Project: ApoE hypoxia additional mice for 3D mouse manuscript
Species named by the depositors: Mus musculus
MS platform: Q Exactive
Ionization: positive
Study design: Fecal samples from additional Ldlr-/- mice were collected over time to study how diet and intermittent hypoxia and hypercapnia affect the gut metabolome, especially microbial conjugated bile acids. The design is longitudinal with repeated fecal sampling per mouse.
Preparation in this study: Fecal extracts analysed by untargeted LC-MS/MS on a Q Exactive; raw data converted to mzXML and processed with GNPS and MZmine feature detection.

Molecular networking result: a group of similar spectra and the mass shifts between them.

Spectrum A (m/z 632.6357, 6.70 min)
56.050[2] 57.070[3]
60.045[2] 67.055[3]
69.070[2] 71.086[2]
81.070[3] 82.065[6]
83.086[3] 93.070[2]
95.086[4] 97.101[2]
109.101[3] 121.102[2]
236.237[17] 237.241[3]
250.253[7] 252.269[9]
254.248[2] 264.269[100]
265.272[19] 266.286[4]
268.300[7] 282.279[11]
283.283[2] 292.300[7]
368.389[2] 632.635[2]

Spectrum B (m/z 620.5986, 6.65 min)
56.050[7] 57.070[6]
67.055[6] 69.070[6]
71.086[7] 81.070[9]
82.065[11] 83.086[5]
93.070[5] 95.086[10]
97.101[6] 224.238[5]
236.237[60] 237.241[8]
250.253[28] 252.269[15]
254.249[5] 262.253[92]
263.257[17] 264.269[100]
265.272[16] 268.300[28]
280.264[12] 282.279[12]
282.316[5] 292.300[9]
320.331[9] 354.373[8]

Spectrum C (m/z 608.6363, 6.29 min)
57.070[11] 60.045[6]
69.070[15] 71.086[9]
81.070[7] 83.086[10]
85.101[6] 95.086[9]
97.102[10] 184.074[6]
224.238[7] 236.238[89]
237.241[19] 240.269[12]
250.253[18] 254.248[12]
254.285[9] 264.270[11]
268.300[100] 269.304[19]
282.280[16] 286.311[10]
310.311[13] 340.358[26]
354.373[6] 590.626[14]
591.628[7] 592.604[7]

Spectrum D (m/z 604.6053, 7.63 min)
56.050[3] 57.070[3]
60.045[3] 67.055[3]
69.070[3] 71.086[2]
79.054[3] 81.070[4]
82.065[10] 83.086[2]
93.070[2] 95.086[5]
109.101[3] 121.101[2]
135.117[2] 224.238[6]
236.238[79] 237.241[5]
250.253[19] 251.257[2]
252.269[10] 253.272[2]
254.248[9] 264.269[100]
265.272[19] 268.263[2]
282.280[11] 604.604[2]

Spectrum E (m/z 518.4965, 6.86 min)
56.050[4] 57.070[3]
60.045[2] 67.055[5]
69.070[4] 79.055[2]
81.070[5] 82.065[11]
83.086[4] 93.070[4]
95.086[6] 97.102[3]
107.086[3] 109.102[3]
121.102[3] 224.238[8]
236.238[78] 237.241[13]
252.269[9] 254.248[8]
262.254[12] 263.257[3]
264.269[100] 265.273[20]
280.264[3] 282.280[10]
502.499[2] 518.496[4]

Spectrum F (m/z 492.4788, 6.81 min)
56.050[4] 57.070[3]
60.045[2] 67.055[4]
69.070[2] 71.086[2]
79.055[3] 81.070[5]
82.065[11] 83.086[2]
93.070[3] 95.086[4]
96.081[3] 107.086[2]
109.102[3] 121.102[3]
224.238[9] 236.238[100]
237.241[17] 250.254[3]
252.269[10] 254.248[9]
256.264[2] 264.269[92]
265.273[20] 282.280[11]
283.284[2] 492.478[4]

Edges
E to D: +86.109, +C6H14
E to B: +102.102, +C6H14O
F to D: +112.127, +C8H16
D to A: +28.030, +C2H4
D to C: +4.031, +H4

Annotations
E: Level 3: Cer 34:2;O2 | C34H65NO3 | [M+H-H2O]+. Sum composition; the individual chains are not resolved.
D: ceramide; Cer 40:1;O2; C40H79NO3; [M+H-H2O]+. Sum composition; the individual chains are not resolved.
B: Peaks explained: 264.269 C18H34N+, 262.253 C18H32N+, 250.253 C17H32N+, 236.237 C16H30N+. ceramide; Cer 40:2;O2; C40H77NO3; [M+H]+. Sum composition; the individual chains are not resolved.
F: ceramide; Cer 32:1;O2; C32H63NO3; [M+H-H2O]+.
A: [M+H-H2O]+ of Cer 18:1;O2/24:0, C42H83NO3 (rule-based lipid annotation). Double-bond positions are not determined.
C: Peaks explained: 340.358 C22H46NO+, 282.280 C18H36NO+, 268.300 C18H38N+, 250.253 C17H32N+, 236.238 C16H30N+, 69.070 C5H9+. Ion C40H82NO2+; neutral C40H81NO2, RDBE 1; structure open.
